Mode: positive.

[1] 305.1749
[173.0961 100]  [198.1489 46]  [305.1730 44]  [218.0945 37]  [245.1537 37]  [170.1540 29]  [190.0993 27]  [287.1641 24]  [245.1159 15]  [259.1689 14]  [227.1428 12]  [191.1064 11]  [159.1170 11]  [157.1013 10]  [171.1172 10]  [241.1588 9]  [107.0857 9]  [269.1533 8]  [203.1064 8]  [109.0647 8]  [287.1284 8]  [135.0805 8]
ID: Ion formula C18H25O4+; adduct and structure open. Retention time: 7.4 min.
Peaks:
  107.0857 C8H11+
  109.0647 C7H9O+
  135.0805 C9H11O+
  157.1013 C12H13+
  159.1170 C12H15+
  171.1172 C13H15+
  173.0961 C12H13O+
  190.0993 C12H14O2+•
  191.1064 C12H15O2+
  203.1064 C13H15O2+
  218.0945 C13H14O3+•
  227.1428 C16H19O+
  241.1588 C17H21O+
  245.1537 C16H21O2+
  259.1689 C17H23O2+
  269.1533 C18H21O2+
  287.1641 C18H23O3+
  305.1730 C18H25O4+ (precursor)

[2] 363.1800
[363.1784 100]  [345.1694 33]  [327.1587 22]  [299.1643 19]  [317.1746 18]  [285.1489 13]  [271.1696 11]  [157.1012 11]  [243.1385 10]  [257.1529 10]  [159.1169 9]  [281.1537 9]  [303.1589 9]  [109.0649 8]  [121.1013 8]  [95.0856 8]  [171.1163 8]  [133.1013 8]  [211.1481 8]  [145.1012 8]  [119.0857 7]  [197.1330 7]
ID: Ion formula C20H27O6+; adduct and structure open. Retention time: 7.5 min.
Peaks:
  95.0856 C7H11+
  109.0649 C7H9O+
  119.0857 C9H11+
  121.1013 C9H13+
  133.1013 C10H13+
  145.1012 C11H13+
  157.1012 C12H13+
  159.1169 C12H15+
  171.1163 C13H15+
  197.1330 C15H17+
  211.1481 C16H19+
  243.1385 C16H19O2+
  257.1529 C17H21O2+
  271.1696 C18H23O2+
  281.1537 C19H21O2+
  285.1489 C18H21O3+
  299.1643 C19H23O3+
  303.1589 C18H23O4+
  317.1746 C19H25O4+
  327.1587 C20H23O4+
  345.1694 C20H25O5+
  363.1784 C20H27O6+ (precursor)

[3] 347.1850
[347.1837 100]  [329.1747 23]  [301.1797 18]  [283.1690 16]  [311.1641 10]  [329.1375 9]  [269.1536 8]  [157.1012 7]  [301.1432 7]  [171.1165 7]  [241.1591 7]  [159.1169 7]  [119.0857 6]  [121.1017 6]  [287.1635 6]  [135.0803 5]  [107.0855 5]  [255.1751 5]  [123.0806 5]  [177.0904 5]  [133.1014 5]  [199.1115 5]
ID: Ion formula C20H27O5+; adduct and structure open. Retention time: 7.5 min.
Peaks:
  107.0855 C8H11+
  119.0857 C9H11+
  121.1017 C9H13+
  133.1014 C10H13+
  135.0803 C9H11O+
  157.1012 C12H13+
  159.1169 C12H15+
  171.1165 C13H15+
  177.0904 C11H13O2+
  199.1115 C14H15O+
  241.1591 C17H21O+
  255.1751 C18H23O+
  269.1536 C18H21O2+
  283.1690 C19H23O2+
  287.1635 C18H23O3+
  301.1432 C18H21O4+
  301.1797 C19H25O3+
  311.1641 C20H23O3+
  329.1747 C20H25O4+
  347.1837 C20H27O5+ (precursor)

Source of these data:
Source given for the study: environmental samples
Instrument: Q Exactive
Preparation in this study: Seawater filtered (0.2 um Sterivex), acidified to pH 2, extracted on PPL cartridges, eluted with methanol; analysed by UHPLC-Q Exactive orbitrap LC-MS/MS.
Setting: dark incubation experiment
Material: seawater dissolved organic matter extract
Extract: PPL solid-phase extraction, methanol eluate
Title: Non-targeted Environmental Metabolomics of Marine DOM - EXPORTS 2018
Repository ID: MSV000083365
